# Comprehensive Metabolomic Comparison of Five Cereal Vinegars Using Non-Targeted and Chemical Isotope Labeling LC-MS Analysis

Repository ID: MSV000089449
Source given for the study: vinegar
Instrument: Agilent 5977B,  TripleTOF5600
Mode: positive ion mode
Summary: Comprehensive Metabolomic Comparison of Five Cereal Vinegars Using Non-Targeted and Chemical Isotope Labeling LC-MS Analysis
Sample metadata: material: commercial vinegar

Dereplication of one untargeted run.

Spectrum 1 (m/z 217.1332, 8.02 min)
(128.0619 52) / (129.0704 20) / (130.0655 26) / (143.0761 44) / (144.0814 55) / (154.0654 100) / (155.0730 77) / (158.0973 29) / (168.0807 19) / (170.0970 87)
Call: Ion formula C13H17N2O+; adduct and structure open. May be an in-source fragment. Estimated probability 1.00.

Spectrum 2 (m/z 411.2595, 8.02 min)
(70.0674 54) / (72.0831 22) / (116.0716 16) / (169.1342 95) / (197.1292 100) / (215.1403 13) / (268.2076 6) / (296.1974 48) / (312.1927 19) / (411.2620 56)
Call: C20H35N4O5+; most likely C20H34N4O5 as [M+H]+. No structure assigned. Estimated probability 1.00.
Candidates for C20H34N4O5 [M+H]+, with the chance of each: 21% CC(C)C(N)C(=O)N1CCCC1C(=O)NC(C(=O)N1CCCC1C(=O)O)C(C)C (in silico); 4% Pro-Val-Val-Pro, CC(C)C(NC(=O)C1CCCN1)C(=O)NC(C(=O)N1CCCC1C(=O)O)C(C)C; 75% something else

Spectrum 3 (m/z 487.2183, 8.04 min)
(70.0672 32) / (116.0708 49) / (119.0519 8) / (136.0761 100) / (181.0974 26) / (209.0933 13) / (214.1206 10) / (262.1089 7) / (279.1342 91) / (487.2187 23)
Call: C24H31N4O7+; most likely C24H30N4O7 as [M+H]+. No structure assigned. Estimated probability 0.98.
Candidates for C24H30N4O7 [M+H]+, with the chance of each: 14% O=C1CCC(C(=O)N2CCCC2C(=O)NC(Cc2ccc(O)cc2)C(=O)N2CCCC2C(=O)O)N1 (in silico); 86% something else

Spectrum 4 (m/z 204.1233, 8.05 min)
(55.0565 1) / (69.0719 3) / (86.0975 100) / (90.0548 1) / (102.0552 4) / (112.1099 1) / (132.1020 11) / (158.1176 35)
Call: Ion formula C9H18NO4+; adduct and structure open. Estimated probability 1.00.

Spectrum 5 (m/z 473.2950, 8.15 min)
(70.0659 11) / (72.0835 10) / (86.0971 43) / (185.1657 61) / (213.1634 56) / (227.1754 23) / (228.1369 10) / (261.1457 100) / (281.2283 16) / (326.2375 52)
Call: C22H41N4O7+; most likely C22H40N4O7 as [M+H]+. No structure assigned. Estimated probability 0.94.

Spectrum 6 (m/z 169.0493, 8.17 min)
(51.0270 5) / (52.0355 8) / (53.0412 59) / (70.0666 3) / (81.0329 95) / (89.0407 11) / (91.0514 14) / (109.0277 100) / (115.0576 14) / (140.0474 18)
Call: C8H9O4+; most likely C8H8O4 as [M+H]+. No structure assigned. Estimated probability 0.98.
Candidates for C8H8O4 [M+H]+, with the chance of each: 12% Methyl 2,5-dihydroxybenzoate, COC(=O)c1cc(O)ccc1O; 10% methyl 2-(5-formylfuran-2-yl)acetate, COC(=O)Cc1ccc(C=O)o1; 10% 5-Acetoxymethyl-2-furaldehyde, CC(=O)OCc1ccc(C=O)o1; 8% 5-(oxiran-2-yloxymethyl)furan-2-carbaldehyde, O=Cc1ccc(COC2CO2)o1; 60% something else

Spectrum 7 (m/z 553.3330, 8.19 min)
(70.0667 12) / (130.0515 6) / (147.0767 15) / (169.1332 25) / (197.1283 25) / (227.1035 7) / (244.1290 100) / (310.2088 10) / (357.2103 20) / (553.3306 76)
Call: C26H45N6O7+; most likely C26H44N6O7 as [M+H]+. No structure assigned. Estimated probability 1.00.

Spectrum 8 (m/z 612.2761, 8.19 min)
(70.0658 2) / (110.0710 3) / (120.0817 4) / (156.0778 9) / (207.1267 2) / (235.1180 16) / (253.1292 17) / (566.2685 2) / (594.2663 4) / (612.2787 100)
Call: C29H38N7O8+; most likely C29H37N7O8 as [M+H]+. No structure assigned. Estimated probability 0.98.

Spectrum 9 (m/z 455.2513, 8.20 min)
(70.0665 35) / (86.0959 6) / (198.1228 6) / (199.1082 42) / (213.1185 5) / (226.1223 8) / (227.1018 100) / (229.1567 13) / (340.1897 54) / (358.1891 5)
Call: C21H35N4O7+; most likely C21H34N4O7 as [M+H]+. No structure assigned. Estimated probability 0.97.
Candidates for C21H34N4O7 [M+H]+, with the chance of each: 7% CCC(C)C(NC(=O)C(CCC(=O)O)NC(=O)C1CCCN1)C(=O)N1CCCC1C(=O)O (in silico); 4% CC(C)CC(NC(=O)C(CCC(=O)O)NC(=O)C1CCCN1)C(=O)N1CCCC1C(=O)O (in silico); 89% something else

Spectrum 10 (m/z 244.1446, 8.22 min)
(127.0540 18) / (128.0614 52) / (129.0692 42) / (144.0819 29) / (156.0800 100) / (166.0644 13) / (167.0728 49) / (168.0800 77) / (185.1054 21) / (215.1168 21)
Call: C14H18N3O+; most likely C14H17N3O as [M+H]+. No structure assigned. Estimated probability 0.97.

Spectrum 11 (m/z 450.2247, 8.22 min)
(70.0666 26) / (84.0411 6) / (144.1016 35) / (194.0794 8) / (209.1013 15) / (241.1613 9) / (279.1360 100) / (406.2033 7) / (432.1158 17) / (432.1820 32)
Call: No annotation.

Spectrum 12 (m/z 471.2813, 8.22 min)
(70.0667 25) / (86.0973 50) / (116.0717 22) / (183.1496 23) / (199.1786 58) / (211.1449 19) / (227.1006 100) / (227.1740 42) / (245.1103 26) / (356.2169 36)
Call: C22H39N4O7+; most likely C22H38N4O7 as [M+H]+. No structure assigned. Estimated probability 0.96.

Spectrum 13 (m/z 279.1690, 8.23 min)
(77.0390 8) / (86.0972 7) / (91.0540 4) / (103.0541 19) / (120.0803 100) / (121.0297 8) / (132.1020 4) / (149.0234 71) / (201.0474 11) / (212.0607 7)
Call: C15H23N2O3+; most likely C15H22N2O3 as [M+H]+. No structure assigned. Class: Carboxylic acids and derivatives. Estimated probability 0.98.
Candidates for C15H22N2O3 [M+H]+, with the chance of each: 5% H-Leu-Phe-OH, CC(C)CC(N)C(=O)NC(Cc1ccccc1)C(=O)O; 5% H-Phe-Leu-OH, CC(C)CC(NC(=O)C(N)Cc1ccccc1)C(=O)O; 90% something else

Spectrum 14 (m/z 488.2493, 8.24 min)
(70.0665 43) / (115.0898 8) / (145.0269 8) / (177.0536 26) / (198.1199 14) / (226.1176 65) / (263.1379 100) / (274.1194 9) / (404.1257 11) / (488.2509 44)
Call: C24H34N5O6+; most likely C24H33N5O6 as [M+H]+. No structure assigned. Estimated probability 0.95.
Candidates for C24H33N5O6 [M+H]+, with the chance of each: 12% NC(=O)CCC(NC(=O)C1CCCN1)C(=O)N1CCCC1C(=O)NC(Cc1ccccc1)C(=O)O (in silico); 88% something else

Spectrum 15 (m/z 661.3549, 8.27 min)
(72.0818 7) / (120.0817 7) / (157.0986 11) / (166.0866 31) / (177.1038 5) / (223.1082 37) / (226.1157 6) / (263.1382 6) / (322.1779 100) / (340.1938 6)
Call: Ion formula C32H49N6O9+; adduct and structure open. Another ion of the same compound would help confirm this. Estimated probability 0.94.

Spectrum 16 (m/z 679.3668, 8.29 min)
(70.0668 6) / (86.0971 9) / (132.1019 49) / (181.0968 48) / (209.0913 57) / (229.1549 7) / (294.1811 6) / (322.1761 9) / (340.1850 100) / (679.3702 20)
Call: Ion formula C32H51N6O10+; adduct and structure open. Class: Polypeptides. Estimated probability 0.98.

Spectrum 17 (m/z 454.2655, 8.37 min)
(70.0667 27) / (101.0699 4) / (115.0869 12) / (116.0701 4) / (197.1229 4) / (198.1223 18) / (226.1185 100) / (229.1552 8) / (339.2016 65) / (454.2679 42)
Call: C21H36N5O6+; most likely C21H35N5O6 as [M+H]+. No structure assigned. Estimated probability 1.00.
Candidates for C21H35N5O6 [M+H]+, with the chance of each: 6% CCC(C)C(NC(=O)C(CCC(N)=O)NC(=O)C1CCCN1)C(=O)N1CCCC1C(=O)O (in silico); 6% CC(C)CC(NC(=O)C(CCC(N)=O)NC(=O)C1CCCN1)C(=O)N1CCCC1C(=O)O (in silico); 88% something else

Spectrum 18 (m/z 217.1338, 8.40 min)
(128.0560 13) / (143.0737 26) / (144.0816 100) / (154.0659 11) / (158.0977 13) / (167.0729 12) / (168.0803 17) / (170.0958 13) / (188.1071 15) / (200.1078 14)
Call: Ion formula C13H17N2O+; adduct and structure open. May be an in-source fragment. Estimated probability 0.99.

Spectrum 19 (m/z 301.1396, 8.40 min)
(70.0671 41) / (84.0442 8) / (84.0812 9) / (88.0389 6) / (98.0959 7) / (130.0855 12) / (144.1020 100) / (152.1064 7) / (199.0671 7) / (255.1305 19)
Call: C13H21N2O6+; most likely C13H20N2O6 as [M+H]+. No structure assigned. Class: Carboxylic acids and derivatives. Estimated probability 0.94.

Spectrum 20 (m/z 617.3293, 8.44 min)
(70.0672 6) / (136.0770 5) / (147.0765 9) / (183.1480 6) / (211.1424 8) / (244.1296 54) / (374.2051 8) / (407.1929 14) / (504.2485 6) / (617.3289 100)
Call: C30H45N6O8+; most likely C30H44N6O8 as [M+H]+. No structure assigned. Estimated probability 0.99.

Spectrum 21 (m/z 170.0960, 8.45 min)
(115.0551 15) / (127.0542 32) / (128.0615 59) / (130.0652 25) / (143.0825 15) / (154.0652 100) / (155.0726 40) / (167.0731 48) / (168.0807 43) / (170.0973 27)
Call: Ion formula C12H12N+; adduct and structure open. Estimated probability 1.00.

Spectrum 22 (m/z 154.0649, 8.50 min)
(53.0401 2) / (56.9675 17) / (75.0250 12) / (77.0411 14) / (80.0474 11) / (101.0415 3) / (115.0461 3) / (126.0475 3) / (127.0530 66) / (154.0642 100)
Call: Ion formula C11H8N+; adduct and structure open. May be an in-source fragment. Estimated probability 0.95.

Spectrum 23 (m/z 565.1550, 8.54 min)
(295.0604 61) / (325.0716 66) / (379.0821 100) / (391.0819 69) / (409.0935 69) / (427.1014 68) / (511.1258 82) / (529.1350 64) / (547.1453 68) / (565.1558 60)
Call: [M+H]+, C26H28O14, O=c1cc(-c2ccc(O)cc2)oc2c(C3OC(CO)C(O)C(O)C3O)c(O)c(C3OCC(O)C(O)C3O)c(O)c12, Isoschaftoside [level 2]

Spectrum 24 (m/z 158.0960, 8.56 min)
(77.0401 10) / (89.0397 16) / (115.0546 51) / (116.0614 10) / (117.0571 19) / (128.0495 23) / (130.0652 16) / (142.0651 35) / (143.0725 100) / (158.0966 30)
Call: Ion formula C11H12N+; adduct and structure open. Estimated probability 1.00.

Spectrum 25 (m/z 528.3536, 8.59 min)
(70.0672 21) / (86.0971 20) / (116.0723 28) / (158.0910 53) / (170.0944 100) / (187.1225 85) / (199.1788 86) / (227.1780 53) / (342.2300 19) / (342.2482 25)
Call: Unknown.

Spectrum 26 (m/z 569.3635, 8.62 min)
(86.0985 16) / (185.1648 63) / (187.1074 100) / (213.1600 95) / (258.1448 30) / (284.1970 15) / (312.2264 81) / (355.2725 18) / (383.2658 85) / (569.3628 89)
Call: C27H49N6O7+; most likely C27H48N6O7 as [M+H]+. No structure assigned. Estimated probability 0.99.

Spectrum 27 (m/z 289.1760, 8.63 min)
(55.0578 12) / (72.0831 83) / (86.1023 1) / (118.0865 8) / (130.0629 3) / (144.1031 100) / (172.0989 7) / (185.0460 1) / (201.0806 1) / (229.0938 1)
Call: C13H25N2O5+; most likely C13H24N2O5 as [M+H]+. No structure assigned. Class: Carboxylic acids and derivatives. Estimated probability 1.00.

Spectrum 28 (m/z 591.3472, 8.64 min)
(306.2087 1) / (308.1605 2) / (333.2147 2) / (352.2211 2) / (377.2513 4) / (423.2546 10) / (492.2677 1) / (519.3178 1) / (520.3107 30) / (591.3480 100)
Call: C27H48N6NaO7+; most likely C27H48N6O7 as [M+Na]+. No structure assigned. Another ion of the same compound would help confirm this. Estimated probability 0.92.

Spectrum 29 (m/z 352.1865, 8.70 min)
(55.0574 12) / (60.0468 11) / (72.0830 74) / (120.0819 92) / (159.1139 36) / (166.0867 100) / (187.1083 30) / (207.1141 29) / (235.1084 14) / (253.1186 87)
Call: Ion formula C17H26N3O5+; adduct and structure open. Estimated probability 1.00.

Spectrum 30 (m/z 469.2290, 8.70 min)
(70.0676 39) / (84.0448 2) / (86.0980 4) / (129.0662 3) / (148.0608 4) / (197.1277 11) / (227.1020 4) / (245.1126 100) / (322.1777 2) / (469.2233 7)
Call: Ion formula C21H33N4O8+; adduct and structure open. Estimated probability 0.99.

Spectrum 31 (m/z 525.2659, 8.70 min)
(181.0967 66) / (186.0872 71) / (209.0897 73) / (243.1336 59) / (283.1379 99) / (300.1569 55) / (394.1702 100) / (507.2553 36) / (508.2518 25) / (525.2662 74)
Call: C23H37N6O8+; most likely C23H36N6O8 as [M+H]+. No structure assigned. Class: Polypeptides. Estimated probability 0.98.

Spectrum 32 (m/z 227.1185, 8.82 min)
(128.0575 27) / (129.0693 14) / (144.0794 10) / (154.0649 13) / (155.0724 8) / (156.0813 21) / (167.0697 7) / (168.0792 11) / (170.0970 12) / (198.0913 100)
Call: Ion formula C14H15N2O+; adduct and structure open. Estimated probability 1.00.

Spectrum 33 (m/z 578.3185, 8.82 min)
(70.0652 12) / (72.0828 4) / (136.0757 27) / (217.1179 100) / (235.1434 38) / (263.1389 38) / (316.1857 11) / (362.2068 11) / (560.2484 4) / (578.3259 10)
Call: C28H44N5O8+; most likely C28H43N5O8 as [M+H]+. No structure assigned. Estimated probability 0.98.
Candidates for C28H43N5O8 [M+H]+, with the chance of each: 16% CC(C)C(NC(=O)C(N)Cc1ccc(O)cc1)C(=O)NC(C(=O)N1CCCC1C(=O)NC(C(=O)O)C(C)O)C(C)C (in silico); 84% something else

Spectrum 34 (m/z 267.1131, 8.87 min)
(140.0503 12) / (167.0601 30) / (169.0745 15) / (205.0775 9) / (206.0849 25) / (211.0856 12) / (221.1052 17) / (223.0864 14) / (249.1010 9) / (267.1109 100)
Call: C16H15N2O2+; most likely C16H14N2O2 as [M+H]+. No structure assigned. Estimated probability 0.93.
Candidates, with the chance of each: 11% Fusarindole D, O=C(CCC(O)CO)c1nccc2c1[nH]c1ccccc12 as [M+H-H2O]+; 10% CC(=O)CCC(=O)c1nccc2c1[nH]c1ccccc12 as [M+H]+ (in silico); 3% CC(O)C1Cc2nccc3c4ccccc4n(c23)C1=O as [M+H]+; 76% something else

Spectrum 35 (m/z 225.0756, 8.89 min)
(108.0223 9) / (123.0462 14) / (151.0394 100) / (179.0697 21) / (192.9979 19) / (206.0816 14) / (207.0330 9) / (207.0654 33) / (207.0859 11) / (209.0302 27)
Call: Ion formula C11H13O5+; adduct and structure open. Another ion of the same compound would help confirm this. Estimated probability 0.97.

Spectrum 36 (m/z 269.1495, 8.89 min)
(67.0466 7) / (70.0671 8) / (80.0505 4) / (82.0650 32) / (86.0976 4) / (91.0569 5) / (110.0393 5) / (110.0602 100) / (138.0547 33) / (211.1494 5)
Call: C13H21N2O4+; most likely C13H20N2O4 as [M+H]+. No structure assigned. Estimated probability 0.95.

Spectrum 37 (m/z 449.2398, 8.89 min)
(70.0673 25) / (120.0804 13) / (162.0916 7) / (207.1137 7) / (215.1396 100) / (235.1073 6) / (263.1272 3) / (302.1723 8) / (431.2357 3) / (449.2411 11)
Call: C22H33N4O6+; most likely C22H32N4O6 as [M+H]+. No structure assigned. Estimated probability 0.95.
Candidates for C22H32N4O6 [M+H]+, with the chance of each: 17% CC(C)C(NC(=O)C1CCCN1C(=O)C(CO)NC(=O)C(N)Cc1ccccc1)C(=O)O (in silico); 3% CC(C)C(NC(=O)C1CCCN1C(=O)C(Cc1ccccc1)NC(=O)C(N)CO)C(=O)O (in silico); 80% something else

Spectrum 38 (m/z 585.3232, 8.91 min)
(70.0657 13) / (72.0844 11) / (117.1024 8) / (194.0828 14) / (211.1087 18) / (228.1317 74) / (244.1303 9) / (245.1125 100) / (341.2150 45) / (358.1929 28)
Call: C26H45N6O9+; most likely C26H44N6O9 as [M+H]+. No structure assigned. Estimated probability 0.96.
